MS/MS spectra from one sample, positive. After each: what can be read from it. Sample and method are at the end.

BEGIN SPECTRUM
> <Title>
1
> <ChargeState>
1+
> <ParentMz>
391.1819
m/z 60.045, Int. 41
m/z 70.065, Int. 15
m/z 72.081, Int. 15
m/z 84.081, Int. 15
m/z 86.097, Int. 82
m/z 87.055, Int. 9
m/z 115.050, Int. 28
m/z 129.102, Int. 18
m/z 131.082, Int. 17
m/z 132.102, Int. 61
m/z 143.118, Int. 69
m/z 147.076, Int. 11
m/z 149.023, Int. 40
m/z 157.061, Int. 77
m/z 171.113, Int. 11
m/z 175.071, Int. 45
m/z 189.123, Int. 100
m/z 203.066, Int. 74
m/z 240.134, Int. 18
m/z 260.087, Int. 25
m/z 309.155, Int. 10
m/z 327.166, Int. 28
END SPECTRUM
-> C15H27N4O8+; most likely C15H26N4O8 as [M+H]+. No structure assigned. Likely class: Polypeptides. Retention time: 0.7 min.
Candidates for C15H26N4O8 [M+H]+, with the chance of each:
  CC(C)CC(NC(=O)CNC(=O)C(CC(=O)O)NC(=O)C(N)CO)C(=O)O (in silico), p=0.12
  CCC(C)C(NC(=O)CNC(=O)C(CC(=O)O)NC(=O)C(N)CO)C(=O)O (in silico), p=0.05
  none of these, p=0.83

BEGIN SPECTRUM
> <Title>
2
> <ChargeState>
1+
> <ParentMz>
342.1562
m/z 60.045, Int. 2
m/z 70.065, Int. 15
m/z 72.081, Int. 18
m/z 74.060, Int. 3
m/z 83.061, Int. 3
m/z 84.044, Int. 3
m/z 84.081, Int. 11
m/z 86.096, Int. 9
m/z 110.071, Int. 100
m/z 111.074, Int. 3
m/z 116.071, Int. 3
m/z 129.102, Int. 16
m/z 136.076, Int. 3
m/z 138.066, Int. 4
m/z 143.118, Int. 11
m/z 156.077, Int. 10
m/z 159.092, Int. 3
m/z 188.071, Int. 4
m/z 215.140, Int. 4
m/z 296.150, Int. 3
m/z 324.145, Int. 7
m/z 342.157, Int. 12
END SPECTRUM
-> [M+H]+ of C17H19N5O3. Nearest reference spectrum His Trp from METLIN, NC(Cc1c[nH]cn1)C(=O)NC(Cc1c[nH]c2ccccc12)C(=O)O; the fit is partial, so an isomer is as likely. (Carboxylic acids and derivatives). Retention time: 0.7 min.

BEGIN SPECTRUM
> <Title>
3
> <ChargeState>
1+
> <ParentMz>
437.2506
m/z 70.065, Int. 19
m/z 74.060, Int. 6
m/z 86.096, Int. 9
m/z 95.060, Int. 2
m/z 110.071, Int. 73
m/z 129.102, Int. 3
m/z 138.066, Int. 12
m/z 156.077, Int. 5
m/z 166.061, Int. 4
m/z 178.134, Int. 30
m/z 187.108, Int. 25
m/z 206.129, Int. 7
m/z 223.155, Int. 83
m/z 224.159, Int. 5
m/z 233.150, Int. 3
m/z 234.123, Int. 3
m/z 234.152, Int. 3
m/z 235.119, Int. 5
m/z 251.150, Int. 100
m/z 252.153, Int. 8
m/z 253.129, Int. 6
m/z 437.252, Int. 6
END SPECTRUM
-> C20H33N6O5+; most likely C20H32N6O5 as [M+H]+. No structure assigned. Likely class: Polypeptides. Retention time: 0.6 min.
Candidates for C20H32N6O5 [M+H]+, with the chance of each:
  CCC(C)C(NC(=O)C(N)Cc1cnc[nH]1)C(=O)N1CCCC1C(=O)NC(C)C(=O)O (in silico), p=0.09
  CC(C)CC(NC(=O)C(N)Cc1cnc[nH]1)C(=O)N1CCCC1C(=O)NC(C)C(=O)O (in silico), p=0.04
  none of these, p=0.87

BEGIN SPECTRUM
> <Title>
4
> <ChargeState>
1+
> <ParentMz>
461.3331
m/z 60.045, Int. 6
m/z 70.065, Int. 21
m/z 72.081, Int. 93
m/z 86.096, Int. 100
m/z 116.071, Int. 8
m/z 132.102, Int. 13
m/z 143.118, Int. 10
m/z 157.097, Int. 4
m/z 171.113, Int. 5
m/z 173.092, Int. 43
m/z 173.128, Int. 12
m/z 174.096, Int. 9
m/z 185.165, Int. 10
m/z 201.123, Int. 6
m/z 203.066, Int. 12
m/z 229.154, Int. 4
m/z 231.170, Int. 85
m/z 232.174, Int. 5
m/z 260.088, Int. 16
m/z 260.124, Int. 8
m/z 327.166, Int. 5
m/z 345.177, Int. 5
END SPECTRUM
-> Ion formula C22H45N4O6+; adduct and structure open. Likely class: Carboxylic acids and derivatives. Retention time: 0.7 min.

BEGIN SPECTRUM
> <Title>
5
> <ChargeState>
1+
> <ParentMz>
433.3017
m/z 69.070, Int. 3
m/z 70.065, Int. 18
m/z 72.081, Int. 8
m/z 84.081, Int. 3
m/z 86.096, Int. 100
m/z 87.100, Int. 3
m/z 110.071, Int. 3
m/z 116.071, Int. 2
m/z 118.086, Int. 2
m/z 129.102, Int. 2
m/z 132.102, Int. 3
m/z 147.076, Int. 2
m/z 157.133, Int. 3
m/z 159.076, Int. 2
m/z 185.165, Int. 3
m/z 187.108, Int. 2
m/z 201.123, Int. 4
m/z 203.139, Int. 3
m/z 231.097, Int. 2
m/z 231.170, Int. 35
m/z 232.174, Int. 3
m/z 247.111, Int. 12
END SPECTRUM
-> C20H41N4O6+; most likely C20H37N3O6 as [M+NH4]+. No structure assigned. Retention time: 0.6 min.

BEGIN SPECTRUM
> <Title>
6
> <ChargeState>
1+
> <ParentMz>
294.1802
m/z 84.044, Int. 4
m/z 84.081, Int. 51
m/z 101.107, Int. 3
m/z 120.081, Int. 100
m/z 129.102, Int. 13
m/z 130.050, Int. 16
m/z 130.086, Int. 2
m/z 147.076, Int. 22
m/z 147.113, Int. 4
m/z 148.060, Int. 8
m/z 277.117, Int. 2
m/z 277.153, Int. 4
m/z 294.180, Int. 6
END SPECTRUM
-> C15H24N3O3+; most likely C15H23N3O3 as [M+H]+. No structure assigned. Likely class: Carboxylic acids and derivatives. Retention time: 0.5 min.
Candidates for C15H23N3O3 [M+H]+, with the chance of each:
  phenylalanyllysine, NCCCCC(NC(=O)C(N)Cc1ccccc1)C(=O)O, p=0.39
  Lysylphenylalanine, NCCCCC(N)C(=O)NC(Cc1ccccc1)C(=O)O, p=0.25
  NC(CCCCNC(=O)C(N)Cc1ccccc1)C(=O)O, p=0.03
  none of these, p=0.33

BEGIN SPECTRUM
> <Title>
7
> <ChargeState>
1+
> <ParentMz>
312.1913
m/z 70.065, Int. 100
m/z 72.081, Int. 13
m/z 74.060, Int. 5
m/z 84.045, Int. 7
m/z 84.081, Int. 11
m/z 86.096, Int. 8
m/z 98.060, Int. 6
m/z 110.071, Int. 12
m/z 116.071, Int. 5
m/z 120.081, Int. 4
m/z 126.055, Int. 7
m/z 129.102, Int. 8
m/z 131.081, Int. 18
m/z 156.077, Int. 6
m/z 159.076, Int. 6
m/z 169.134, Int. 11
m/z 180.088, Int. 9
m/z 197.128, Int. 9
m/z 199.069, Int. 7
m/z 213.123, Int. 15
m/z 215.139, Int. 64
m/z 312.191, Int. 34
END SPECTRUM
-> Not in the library, but it fragments like prolylprolyllysine (NCCCCC(NC(=O)C1CCCN1C(=O)C1CCCN1)C(=O)O) offset by -29.0265 = -CH3N. Formula C15H25N3O4, [M+H]+. The scaffold is a hypothesis. Retention time: 0.6 min.

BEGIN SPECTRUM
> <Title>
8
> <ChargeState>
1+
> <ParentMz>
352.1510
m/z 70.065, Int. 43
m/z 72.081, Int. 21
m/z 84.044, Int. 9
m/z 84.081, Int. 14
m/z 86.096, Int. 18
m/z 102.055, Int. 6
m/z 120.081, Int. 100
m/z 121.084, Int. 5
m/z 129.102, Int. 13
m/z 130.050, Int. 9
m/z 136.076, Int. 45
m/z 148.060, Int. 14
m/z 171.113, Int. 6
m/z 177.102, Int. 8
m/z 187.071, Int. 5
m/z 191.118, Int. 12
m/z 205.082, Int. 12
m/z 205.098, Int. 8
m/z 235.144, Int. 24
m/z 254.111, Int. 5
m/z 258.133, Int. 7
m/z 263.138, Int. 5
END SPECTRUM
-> C16H22N3O6+; most likely C16H21N3O6 as [M+H]+. No structure assigned. Retention time: 0.6 min.
Candidates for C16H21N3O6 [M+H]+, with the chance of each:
  Gly-Phe-Glu, NCC(=O)NC(Cc1ccccc1)C(=O)NC(CCC(=O)O)C(=O)O, p=0.05
  Phe-Gly-Glu, NC(Cc1ccccc1)C(=O)NCC(=O)NC(CCC(=O)O)C(=O)O, p=0.05
  none of these, p=0.90

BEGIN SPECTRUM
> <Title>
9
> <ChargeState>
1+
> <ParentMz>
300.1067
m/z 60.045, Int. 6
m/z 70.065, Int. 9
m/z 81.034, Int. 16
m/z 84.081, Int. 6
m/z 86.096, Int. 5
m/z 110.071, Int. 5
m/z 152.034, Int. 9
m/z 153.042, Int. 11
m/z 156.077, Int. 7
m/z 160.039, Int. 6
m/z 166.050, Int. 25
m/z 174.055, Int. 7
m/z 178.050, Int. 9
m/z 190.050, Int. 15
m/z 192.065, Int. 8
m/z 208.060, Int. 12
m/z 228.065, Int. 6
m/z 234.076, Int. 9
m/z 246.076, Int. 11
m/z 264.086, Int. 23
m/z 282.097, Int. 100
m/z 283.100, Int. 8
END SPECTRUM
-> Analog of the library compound (O=C(O)c1ccc(O)c(NCC(O)C(O)C(O)CO)c1); mass difference +12.0000, +C. Ion C13H18NO7+, neutral C13H17NO7. The link is tentative. Retention time: 0.5 min.

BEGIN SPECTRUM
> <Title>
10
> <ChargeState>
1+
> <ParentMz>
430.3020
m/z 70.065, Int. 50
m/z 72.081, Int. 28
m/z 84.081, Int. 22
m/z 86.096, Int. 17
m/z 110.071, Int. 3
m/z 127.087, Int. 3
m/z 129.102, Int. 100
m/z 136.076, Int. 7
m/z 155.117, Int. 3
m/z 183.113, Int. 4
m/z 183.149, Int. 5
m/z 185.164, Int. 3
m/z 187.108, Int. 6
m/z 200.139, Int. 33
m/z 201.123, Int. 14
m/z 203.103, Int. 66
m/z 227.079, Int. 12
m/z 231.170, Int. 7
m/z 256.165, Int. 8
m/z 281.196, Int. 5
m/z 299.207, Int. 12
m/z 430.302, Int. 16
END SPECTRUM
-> C20H40N5O5+; most likely C20H39N5O5 as [M+H]+. No structure assigned. Retention time: 0.9 min.

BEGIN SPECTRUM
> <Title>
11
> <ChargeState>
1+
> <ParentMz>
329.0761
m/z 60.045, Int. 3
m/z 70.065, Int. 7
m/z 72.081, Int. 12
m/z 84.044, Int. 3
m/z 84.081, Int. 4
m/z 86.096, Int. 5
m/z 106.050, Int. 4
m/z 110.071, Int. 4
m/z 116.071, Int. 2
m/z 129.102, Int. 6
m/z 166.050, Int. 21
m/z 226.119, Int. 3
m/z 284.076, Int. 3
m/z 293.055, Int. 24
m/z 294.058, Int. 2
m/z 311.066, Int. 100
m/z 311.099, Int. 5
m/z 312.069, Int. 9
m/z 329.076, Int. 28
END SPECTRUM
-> C16H13N2O6+; most likely C16H12N2O6 as [M+H]+. No structure assigned. Retention time: 0.8 min.
Candidates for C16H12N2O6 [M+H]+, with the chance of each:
  Actinocin, Cc1c2oc3c(C)ccc(C(=O)O)c3nc-2c(C(=O)O)c(N)c1=O, p=0.21
  O=C(O)c1cc(N=CC=Nc2ccc(O)c(C(=O)O)c2)ccc1O, p=0.11
  O=C(O)c1cccc(N=CC=Nc2cccc(C(=O)O)c2O)c1O, p=0.07
  O=C(O)c1cc(C=NN=Cc2ccc(O)c(C(=O)O)c2)ccc1O, p=0.06
  none of these, p=0.55

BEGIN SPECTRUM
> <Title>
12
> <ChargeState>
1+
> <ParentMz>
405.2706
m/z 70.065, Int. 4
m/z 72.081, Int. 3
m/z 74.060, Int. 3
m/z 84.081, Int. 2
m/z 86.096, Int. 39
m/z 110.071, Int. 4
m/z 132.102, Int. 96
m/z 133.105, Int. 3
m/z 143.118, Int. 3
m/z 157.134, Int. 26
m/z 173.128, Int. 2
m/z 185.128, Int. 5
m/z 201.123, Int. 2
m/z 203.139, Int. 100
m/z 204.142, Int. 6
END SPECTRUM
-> Ion formula C18H37N4O6+; adduct and structure open. Retention time: 0.6 min.

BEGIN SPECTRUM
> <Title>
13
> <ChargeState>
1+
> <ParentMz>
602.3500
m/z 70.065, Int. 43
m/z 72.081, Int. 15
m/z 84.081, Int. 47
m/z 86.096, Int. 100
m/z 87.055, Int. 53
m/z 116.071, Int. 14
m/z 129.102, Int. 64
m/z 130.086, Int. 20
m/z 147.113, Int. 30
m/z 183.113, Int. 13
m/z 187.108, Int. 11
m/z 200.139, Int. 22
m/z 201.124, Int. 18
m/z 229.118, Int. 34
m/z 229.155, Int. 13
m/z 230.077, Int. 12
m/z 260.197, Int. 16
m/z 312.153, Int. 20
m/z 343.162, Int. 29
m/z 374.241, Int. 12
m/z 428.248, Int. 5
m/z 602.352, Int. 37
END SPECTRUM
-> C26H48N7O9+; most likely C26H47N7O9 as [M+H]+. No structure assigned. Retention time: 0.7 min.

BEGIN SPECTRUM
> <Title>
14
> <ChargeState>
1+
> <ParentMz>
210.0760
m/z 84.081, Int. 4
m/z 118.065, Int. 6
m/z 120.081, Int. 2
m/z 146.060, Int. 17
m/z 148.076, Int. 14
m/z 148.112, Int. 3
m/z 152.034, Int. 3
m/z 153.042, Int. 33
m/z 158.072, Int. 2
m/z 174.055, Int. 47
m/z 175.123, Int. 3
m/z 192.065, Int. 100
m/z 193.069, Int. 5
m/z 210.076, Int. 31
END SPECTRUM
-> C10H12NO4+; most likely C10H11NO4 as [M+H]+. No structure assigned. Retention time: 0.8 min.
Candidates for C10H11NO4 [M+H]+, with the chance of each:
  CC(=O)CNc1cc(C(=O)O)ccc1O, p=0.24
  none of these, p=0.76

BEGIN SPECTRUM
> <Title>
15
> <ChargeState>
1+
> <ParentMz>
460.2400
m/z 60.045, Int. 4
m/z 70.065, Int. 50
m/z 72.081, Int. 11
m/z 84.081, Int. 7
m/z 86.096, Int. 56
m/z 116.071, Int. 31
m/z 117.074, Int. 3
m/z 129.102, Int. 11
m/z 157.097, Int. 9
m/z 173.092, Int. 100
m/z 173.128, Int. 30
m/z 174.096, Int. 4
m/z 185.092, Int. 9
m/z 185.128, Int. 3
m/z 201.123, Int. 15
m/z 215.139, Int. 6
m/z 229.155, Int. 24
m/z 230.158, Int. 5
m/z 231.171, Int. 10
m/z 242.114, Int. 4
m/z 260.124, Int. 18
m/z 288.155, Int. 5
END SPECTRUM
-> C19H34N5O8+; most likely C19H33N5O8 as [M+H]+. No structure assigned. Likely class: Polypeptides. Retention time: 0.6 min.

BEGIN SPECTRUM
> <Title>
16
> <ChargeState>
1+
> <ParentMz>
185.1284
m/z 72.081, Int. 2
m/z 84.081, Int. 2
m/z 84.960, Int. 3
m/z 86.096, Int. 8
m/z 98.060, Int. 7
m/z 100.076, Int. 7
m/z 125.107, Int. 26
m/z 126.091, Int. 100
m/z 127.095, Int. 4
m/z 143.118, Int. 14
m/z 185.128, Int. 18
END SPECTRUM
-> Ion formula C9H17N2O2+; adduct and structure open. Retention time: 0.6 min.

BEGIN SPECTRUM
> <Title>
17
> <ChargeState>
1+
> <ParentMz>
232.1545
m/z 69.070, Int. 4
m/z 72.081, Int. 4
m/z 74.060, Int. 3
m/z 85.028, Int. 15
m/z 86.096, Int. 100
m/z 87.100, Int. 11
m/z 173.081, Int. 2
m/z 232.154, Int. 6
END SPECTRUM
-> Ion formula C11H22NO4+; adduct and structure open. Retention time: 0.7 min.

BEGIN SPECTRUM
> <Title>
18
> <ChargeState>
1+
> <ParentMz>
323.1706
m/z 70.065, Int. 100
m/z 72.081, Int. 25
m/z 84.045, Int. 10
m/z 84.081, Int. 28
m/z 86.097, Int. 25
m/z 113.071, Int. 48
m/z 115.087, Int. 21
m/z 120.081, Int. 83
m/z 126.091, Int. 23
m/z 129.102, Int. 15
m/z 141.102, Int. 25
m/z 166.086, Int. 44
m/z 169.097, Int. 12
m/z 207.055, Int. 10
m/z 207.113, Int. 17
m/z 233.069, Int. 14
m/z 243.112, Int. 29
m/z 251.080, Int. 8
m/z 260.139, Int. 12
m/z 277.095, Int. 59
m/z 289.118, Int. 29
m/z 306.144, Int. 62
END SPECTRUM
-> C15H23N4O4+; most likely C15H22N4O4 as [M+H]+. No structure assigned. Likely class: Carboxylic acids and derivatives. Retention time: 0.9 min.
Candidates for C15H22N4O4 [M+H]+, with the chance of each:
  NC(=O)NCCCC(N)C(=O)NC(Cc1ccccc1)C(=O)O (in silico), p=0.21
  none of these, p=0.79

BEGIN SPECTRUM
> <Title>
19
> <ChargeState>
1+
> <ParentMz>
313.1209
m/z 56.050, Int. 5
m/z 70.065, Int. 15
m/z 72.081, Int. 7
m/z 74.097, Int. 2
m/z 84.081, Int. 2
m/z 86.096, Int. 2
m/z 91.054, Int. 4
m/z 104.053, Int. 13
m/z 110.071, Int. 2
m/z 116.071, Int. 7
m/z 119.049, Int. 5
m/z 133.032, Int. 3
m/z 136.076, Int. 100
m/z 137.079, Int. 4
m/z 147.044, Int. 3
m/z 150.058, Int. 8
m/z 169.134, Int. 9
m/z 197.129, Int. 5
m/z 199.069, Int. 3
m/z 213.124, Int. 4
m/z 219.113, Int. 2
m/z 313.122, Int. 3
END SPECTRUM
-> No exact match. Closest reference: H-Phe-Met-OH, CSCCC(NC(=O)C(N)Cc1ccccc1)C(=O)O ([M+H]+ 297.1267), shifted by +15.9949 (+O). Ion C14H21N2O4S+, neutral C14H20N2O4S. The formula is firmer than the structure. Retention time: 0.8 min.

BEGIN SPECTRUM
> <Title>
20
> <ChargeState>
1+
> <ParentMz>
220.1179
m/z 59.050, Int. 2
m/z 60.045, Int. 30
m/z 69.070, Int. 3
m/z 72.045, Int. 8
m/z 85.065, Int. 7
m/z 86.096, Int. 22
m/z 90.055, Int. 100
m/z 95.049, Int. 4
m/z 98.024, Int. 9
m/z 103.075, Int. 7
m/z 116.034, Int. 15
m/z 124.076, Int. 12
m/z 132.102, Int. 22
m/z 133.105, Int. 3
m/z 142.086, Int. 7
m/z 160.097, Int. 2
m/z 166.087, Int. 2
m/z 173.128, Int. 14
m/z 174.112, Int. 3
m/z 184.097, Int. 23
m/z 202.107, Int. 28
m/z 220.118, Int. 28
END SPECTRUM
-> C9H17NO5, [M+H]+: pantothenic acid or an isomer (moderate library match). CC(C)(CO)C(O)C(=O)NCCC(=O)O. Compound class: Organooxygen compounds. Retention time: 0.5 min.

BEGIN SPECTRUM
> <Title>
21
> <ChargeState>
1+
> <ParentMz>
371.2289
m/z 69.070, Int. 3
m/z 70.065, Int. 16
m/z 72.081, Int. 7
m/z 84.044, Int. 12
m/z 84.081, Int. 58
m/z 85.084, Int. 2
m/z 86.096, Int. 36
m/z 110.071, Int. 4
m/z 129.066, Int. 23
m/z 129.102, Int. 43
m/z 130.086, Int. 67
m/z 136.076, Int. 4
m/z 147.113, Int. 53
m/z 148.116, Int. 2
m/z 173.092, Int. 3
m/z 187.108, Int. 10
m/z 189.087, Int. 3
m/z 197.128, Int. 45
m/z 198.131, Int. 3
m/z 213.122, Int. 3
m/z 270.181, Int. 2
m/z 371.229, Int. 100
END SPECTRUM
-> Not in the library, but it fragments like PyroGlu-Pro-Lys (NCCCCC(NC(=O)C1CCCN1C(=O)C1CCC(=O)N1)C(=O)O) offset by +16.0313 = +CH4. So [M+H]+ of C17H30N4O5. The formula is firmer than the structure. Retention time: 0.6 min.

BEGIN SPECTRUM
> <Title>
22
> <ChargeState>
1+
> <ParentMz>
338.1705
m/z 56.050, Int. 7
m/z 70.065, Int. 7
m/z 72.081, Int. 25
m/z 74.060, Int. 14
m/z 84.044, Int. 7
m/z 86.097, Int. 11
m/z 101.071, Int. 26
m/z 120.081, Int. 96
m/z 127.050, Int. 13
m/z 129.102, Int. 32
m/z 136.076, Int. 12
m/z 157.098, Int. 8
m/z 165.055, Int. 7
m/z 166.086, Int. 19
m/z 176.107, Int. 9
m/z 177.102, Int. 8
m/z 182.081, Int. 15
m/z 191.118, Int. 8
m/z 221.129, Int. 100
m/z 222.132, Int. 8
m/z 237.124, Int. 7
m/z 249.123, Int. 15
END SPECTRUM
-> C16H24N3O5+; most likely C16H23N3O5 as [M+H]+. No structure assigned. Retention time: 0.9 min.

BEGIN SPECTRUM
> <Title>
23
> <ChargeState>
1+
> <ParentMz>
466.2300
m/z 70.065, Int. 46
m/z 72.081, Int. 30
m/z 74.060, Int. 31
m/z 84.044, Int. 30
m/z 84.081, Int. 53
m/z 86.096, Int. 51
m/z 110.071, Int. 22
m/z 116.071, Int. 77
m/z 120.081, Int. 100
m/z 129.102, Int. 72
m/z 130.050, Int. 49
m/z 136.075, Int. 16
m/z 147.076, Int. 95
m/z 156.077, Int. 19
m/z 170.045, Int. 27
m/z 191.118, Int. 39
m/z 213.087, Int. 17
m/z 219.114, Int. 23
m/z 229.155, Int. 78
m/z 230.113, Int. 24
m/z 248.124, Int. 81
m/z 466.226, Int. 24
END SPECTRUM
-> C21H32N5O7+; most likely C21H31N5O7 as [M+H]+. No structure assigned. Likely class: Polypeptides. Retention time: 0.7 min.
Candidates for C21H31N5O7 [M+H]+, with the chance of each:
  CC(N)C(=O)NC(Cc1ccccc1)C(=O)NC(C(=O)NC(CCC(N)=O)C(=O)O)C(C)O (in silico), p=0.09
  CC(NC(=O)C(N)Cc1ccccc1)C(=O)NC(C(=O)NC(CCC(N)=O)C(=O)O)C(C)O (in silico), p=0.05
  none of these, p=0.86

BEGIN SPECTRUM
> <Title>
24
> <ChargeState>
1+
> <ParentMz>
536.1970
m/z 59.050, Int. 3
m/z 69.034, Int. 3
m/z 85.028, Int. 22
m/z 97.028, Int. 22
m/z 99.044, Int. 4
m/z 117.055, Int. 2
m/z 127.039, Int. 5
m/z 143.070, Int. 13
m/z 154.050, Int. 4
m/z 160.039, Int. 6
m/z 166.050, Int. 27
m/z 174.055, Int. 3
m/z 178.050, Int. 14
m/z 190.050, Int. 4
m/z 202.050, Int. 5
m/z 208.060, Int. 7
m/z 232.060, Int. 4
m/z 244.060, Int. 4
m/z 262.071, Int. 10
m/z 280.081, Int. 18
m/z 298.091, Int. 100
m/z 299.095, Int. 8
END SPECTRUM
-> Tentative composition C22H34NO14+. Another ion of the same compound would help confirm this. Retention time: 0.5 min.

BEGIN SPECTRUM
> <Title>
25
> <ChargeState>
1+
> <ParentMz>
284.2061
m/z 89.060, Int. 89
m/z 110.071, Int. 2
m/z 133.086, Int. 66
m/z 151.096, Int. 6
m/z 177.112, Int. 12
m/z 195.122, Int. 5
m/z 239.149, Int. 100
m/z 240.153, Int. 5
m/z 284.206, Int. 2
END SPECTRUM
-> C12H30NO6+; most likely C12H26O6 as [M+NH4]+. No structure assigned. Likely class: Organooxygen compounds. Retention time: 0.7 min.
Candidates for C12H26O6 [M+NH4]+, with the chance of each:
  3,6,9,12,15-Pentaoxaheptadecan-1-ol, CCOCCOCCOCCOCCOCCO, p=0.54
  none of these, p=0.46

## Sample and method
Species: Homo sapiens
Instrument: Q Exactive
Preparation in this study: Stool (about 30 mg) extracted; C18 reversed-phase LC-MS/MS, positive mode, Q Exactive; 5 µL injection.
Clinical group: inflammatory bowel disease
Material: feces
Method: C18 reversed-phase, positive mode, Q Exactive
Title: SEED - Hyperbaric
